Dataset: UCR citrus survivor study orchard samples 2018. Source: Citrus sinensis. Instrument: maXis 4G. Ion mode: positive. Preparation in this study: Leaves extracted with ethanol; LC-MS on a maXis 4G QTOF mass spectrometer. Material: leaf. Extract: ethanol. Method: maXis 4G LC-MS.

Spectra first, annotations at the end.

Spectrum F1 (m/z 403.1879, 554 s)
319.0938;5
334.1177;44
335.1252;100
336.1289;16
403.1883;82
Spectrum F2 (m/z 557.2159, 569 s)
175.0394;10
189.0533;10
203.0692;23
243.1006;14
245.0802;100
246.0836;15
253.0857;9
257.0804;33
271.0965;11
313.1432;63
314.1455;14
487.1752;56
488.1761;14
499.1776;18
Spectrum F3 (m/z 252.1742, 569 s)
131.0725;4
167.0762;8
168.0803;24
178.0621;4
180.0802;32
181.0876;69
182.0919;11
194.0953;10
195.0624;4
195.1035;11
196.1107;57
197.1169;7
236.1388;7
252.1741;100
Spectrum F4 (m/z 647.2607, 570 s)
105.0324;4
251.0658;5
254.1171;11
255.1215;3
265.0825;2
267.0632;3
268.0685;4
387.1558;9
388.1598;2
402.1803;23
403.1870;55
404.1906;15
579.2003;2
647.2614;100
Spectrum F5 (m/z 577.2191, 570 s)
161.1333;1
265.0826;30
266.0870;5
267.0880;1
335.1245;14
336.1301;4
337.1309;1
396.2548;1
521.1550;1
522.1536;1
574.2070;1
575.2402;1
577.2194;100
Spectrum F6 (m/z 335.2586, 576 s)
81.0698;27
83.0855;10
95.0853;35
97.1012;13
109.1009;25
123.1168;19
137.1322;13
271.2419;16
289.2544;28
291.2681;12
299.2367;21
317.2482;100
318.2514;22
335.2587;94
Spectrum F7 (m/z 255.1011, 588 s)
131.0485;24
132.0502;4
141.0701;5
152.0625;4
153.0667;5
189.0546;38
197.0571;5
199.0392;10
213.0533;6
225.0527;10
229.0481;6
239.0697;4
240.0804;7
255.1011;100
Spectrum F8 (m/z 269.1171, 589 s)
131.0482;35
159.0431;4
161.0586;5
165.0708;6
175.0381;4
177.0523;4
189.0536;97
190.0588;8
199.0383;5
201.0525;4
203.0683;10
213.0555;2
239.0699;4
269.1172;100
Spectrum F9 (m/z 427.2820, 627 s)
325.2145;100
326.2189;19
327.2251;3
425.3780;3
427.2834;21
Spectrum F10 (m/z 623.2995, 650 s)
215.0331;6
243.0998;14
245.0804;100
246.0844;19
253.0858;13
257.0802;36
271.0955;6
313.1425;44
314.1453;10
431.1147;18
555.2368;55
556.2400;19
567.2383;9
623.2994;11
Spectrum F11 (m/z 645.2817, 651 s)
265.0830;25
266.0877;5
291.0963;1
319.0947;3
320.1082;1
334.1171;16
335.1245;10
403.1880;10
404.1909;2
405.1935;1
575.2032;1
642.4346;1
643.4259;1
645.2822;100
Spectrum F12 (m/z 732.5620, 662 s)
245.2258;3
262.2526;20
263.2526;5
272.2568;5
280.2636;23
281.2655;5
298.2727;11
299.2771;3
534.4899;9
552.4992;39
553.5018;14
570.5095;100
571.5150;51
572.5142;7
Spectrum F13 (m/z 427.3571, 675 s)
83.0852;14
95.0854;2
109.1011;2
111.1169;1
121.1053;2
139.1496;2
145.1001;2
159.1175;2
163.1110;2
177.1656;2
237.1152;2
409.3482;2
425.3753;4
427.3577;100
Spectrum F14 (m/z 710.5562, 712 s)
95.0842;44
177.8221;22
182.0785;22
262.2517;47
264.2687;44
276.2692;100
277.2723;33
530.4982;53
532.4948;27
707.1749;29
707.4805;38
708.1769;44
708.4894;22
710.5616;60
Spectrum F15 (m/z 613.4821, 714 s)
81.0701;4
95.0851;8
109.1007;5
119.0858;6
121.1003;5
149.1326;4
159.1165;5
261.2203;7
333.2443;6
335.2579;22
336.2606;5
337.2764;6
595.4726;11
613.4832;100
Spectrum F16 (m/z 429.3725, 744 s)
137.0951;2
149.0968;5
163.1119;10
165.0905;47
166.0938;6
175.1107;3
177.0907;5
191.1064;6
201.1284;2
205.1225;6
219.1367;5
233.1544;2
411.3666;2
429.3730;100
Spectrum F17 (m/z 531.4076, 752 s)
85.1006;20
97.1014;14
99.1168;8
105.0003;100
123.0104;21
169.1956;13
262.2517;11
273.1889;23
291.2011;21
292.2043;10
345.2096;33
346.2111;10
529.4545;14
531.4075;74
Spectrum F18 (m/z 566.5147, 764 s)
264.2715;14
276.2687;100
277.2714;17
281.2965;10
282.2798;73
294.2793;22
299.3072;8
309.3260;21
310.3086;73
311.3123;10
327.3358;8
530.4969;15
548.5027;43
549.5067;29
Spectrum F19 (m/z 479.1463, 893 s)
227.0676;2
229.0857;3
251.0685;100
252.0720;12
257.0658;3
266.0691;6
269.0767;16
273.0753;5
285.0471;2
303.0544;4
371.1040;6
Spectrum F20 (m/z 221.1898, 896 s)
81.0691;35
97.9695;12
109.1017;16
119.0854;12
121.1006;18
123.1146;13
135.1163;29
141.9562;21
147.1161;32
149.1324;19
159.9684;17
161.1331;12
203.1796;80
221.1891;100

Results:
F1 (403.1879): Ion C24H28NaO4+, likely [M+Na]+ of C24H28O4; structure open.
Chance of each structure for C24H28O4 [M+Na]+: Ponfolin, C=CC(C)(C)Oc1c2c(c(C(C)(C)C=C)c3oc(=O)ccc13)OC(C)(C)C=C2: 26%; Clausarin, C=CC(C)(C)c1cc2c(O)c3c(c(C(C)(C)C=C)c2oc1=O)OC(C)(C)C=C3: 4%; none of these: 70%
Peak formulas, by exact mass: 403.1883 C24H28NaO4+ precursor; 335.1252 C19H20NaO4+ (loss of C5H8); 334.1177 C19H19NaO4+•; 319.0938 C18H16NaO4+ (loss of C6H12)
F2 (557.2159): Ion C33H33O8+, likely [M+H]+ of C33H32O8; structure open.
Peak formulas, by exact mass: 487.1752 C29H27O7+ (loss of C4H6O); 313.1432 C19H21O4+; 271.0965 C16H15O4+; 257.0804 C15H13O4+; 253.0857 C16H13O3+; 245.0802 C14H13O4+; 243.1006 C15H15O3+; 203.0692 C12H11O3+; 189.0533 C11H9O3+; 175.0394 C10H7O3+
F3 (252.1742): Ion C18H22N+, likely [M+H]+ of C18H21N; structure open.
Peak formulas, by exact mass: 252.1741 C18H22N+ precursor; 196.1107 C14H14N+ (loss of C4H8); 195.1035 C14H13N+•; 194.0953 C14H12N+ (loss of C4H10); 181.0876 C13H11N+•; 180.0802 C13H10N+ (loss of C5H12); 168.0803 C12H10N+ (loss of C6H12)
F4 (647.2607): Ion C38H40NaO8+, likely [M+Na]+ of C38H40O8; structure open. Likely class: Coumarins and derivatives. (p = 0.97).
Chance of each structure for C38H40O8 [M+Na]+: C=CC(C)(C)c1cc2c(OC3c4c(ccc5ccc(=O)oc45)OC(C)(C)C3O)c3c(c(C(C)(C)C=C)c2oc1=O)OC(C)(C)C=C3: 30%; none of these: 70%
Peak formulas, by exact mass: 647.2614 C38H40NaO8+ precursor; 403.1870 C24H28NaO4+; 387.1558 C23H24NaO4+; 267.0632 C14H12NaO4+; 265.0825 C15H14NaO3+; 105.0324 C7H5O+
F5 (577.2191): Ion C34H34NaO7+, likely [M+Na]+ of C34H34O7; structure open. Likely class: Coumarins and derivatives.
Chance of each structure for C34H34O7 [M+Na]+: C=CC(C)(C)c1c2c3c(c4ccc(=O)oc14)OC(C)(C=Cc1c(OC)ccc4ccc(=O)oc14)CC3CC(C)(C)O2: 12%; C=CC(C)(C)c1c2c3c(c4ccc(=O)oc14)OC(C)(C=Cc1cc4ccc(=O)oc4cc1OC)CC3CC(C)(C)O2 (in silico): 7%; none of these: 81%
Peak formulas, by exact mass: 577.2194 C34H34NaO7+ precursor; 335.1245 C19H20NaO4+; 265.0826 C15H14NaO3+
F6 (335.2586): Ion formula C21H35O3+; adduct and structure open.
Peak formulas, by exact mass: 335.2587 C21H35O3+ precursor; 317.2482 C21H33O2+ (loss of H2O); 299.2367 C21H31O+ (loss of 2 H2O); 291.2681 C20H35O+ (loss of CO2); 271.2419 C20H31+ (loss of CH2O2 + H2O); 137.1322 C10H17+; 123.1168 C9H15+; 109.1009 C8H13+; 97.1012 C7H13+; 95.0853 C7H11+; 83.0855 C6H11+; 81.0698 C6H9+
F7 (255.1011): Ion formula C16H15O3+; adduct and structure open. Likely class: Coumarins and derivatives.
Chance of each structure for C16H14O3 [M+H]+: 3-(alpha,alpha-dimethylallyl)psoralen, C=CC(C)(C)c1cc2cc3ccoc3cc2oc1=O: 26%; none of these: 74%
Peak formulas, by exact mass: 255.1011 C16H15O3+ precursor; 239.0697 C15H11O3+ (loss of CH4); 213.0533 C13H9O3+ (loss of C3H6); 199.0392 C12H7O3+ (loss of C4H8); 189.0546 C11H9O3+ (loss of C5H6); 141.0701 C11H9+; 131.0485 C9H7O+
F8 (269.1171): Ion formula C17H17O3+; adduct and structure open. Likely class: Coumarins and derivatives. (p = 0.98).
Peak formulas, by exact mass: 269.1172 C17H17O3+ precursor; 199.0383 C12H7O3+ (loss of C5H10); 189.0536 C11H9O3+ (loss of C6H8); 175.0381 C10H7O3+ (loss of C7H10); 161.0586 C10H9O2+; 159.0431 C10H7O2+; 131.0482 C9H7O+
F9 (427.2820): Ion C25H40NaO4+, likely [M+Na]+ of C25H40O4; structure open.
Chance of each structure for C25H40O4 [M+Na]+: CCC(C)C(=O)OC1CC(C)CC2C(C)=CC(C)C(CCC3CCCC(=O)O3)C12: 6%; CCC(C)C(=O)OC12CC3CC(C4(O)CCCC4)(C1)CC(C1(O)CCCC1)(C3)C2: 4%; none of these: 90%
F10 (623.2995): Ion C39H43O7+, likely [M+H]+ of C39H42O7; structure open.
Peak formulas, by exact mass: 623.2994 C39H43O7+ precursor; 567.2383 C35H35O7+ (loss of C4H8); 555.2368 C34H35O7+ (loss of C5H8); 313.1425 C19H21O4+; 271.0955 C16H15O4+; 257.0802 C15H13O4+; 253.0858 C16H13O3+; 245.0804 C14H13O4+; 243.0998 C15H15O3+; 215.0331 C12H7O4+
F11 (645.2817): Ion C39H42NaO7+, likely [M+Na]+ of C39H42O7; structure open. Likely class: Coumarins and derivatives. (p = 0.94).
Peak formulas, by exact mass: 645.2822 C39H42NaO7+ precursor; 335.1245 C19H20NaO4+; 334.1171 C19H19NaO4+•; 265.0830 C15H14NaO3+
F12 (732.5620): Ion C40H78NO10+, likely [M+H]+ of C40H77NO10; structure open. Likely class: Sphingolipids. (p = 0.97).
Peak formulas, by exact mass: 570.5095 C34H68NO5+; 552.4992 C34H66NO4+; 298.2727 C18H36NO2+; 280.2636 C18H34NO+; 272.2568 C16H34NO2+; 262.2526 C18H32N+
F13 (427.3571): Ion formula C29H47O2+; adduct and structure open. Likely class: Steroids and steroid derivatives.
Chance of each structure for C29H46O2 [M+H]+: CC1(C)CCC2(C)CCC3=C(C(=O)CC4C3(C)CCC3C(C)(C)C(O)CCC43C)C2C1: 8%; 7-Oxostigmasterol, CCC(C=CC(C)C1CCC2C3C(=O)C=C4CC(O)CCC4(C)C3CCC12C)C(C)C: 8%; CCC(C)=C(C)CCC(C)C1CCC2C3C(=O)C=C4CC(O)CCC4(C)C3CCC12C: 7%; CC(CCC(C)C1CCC2C3C(=O)C=C4CC(O)CCC4(C)C3CCC12C)C1CC1C: 5%; none of these: 72%
Peak formulas, by exact mass: 427.3577 C29H47O2+ precursor; 163.1110 C11H15O+; 145.1001 C11H13+; 111.1169 C8H15+; 109.1011 C8H13+; 95.0854 C7H11+; 83.0852 C6H11+
F14 (710.5562): hexosylceramide; HexCer 35:3;O2; C41H75NO8; [M+H]+.
Peak formulas, by exact mass: 710.5616 C41H76NO8+ precursor; 532.4948 C31H66NO5+; 276.2692 C19H34N+; 264.2687 C18H34N+; 262.2517 C18H32N+
F15 (613.4821): Ion C39H65O5+, likely [M+H]+ of C39H64O5; structure open. Likely class: Glycerolipids. (p = 0.96).
Peak formulas, by exact mass: 613.4832 C39H65O5+ precursor; 595.4726 C39H63O4+ (loss of H2O); 335.2579 C21H35O3+; 261.2203 C18H29O+; 159.1165 C12H15+; 149.1326 C11H17+; 121.1003 C9H13+; 119.0858 C9H11+; 109.1007 C8H13+; 95.0851 C7H11+; 81.0701 C6H9+
F16 (429.3725): Ion formula C29H49O2+; adduct and structure open. Likely class: Prenol lipids.
Peak formulas, by exact mass: 429.3730 C29H49O2+ precursor; 219.1367 C14H19O2+; 205.1225 C13H17O2+; 191.1064 C12H15O2+; 177.0907 C11H13O2+; 175.1107 C12H15O+; 165.0905 C10H13O2+; 163.1119 C11H15O+; 137.0951 C9H13O+
F17 (531.4076): Level 3: C30H58O5S | [M+H]+ | CCCCCCCCCCCCOC(=O)CCSCCC(=O)OCCCCCCC(O)CCCCC or isomer Chain isomers are possible. Belongs to Organic acids and derivatives / Carboxylic acids and derivatives.
Peak formulas, by exact mass: 531.4075 C30H59O5S+ precursor; 345.2096 C18H33O4S+; 273.1889 C15H29O2S+; 169.1956 C12H25+; 123.0104 C3H7O3S+; 105.0003 C3H5O2S+; 99.1168 C7H15+; 97.1014 C7H13+; 85.1006 C6H13+
F18 (566.5147): Ion C35H68NO4+, likely [M+H]+ of C35H67NO4; structure open.
Peak formulas, by exact mass: 548.5027 C35H66NO3+ (loss of H2O); 310.3086 C20H40NO+; 294.2793 C19H36NO+; 282.2798 C18H36NO+; 276.2687 C19H34N+
F19 (479.1463): Ion formula C28H24NaO6+; adduct and structure open.
Peak formulas, by exact mass: 273.0753 C15H13O5+; 269.0767 C14H14NaO4+
F20 (221.1898): Ion formula C15H25O+; adduct and structure open.
Peak formulas, by exact mass: 221.1891 C15H25O+ precursor; 203.1796 C15H23+ (loss of H2O); 161.1331 C12H17+ (loss of C3H8O); 149.1324 C11H17+ (loss of C4H8O); 147.1161 C11H15+ (loss of C4H10O); 135.1163 C10H15+ (loss of C5H10O); 121.1006 C9H13+; 119.0854 C9H11+; 109.1017 C8H13+; 81.0691 C6H9+
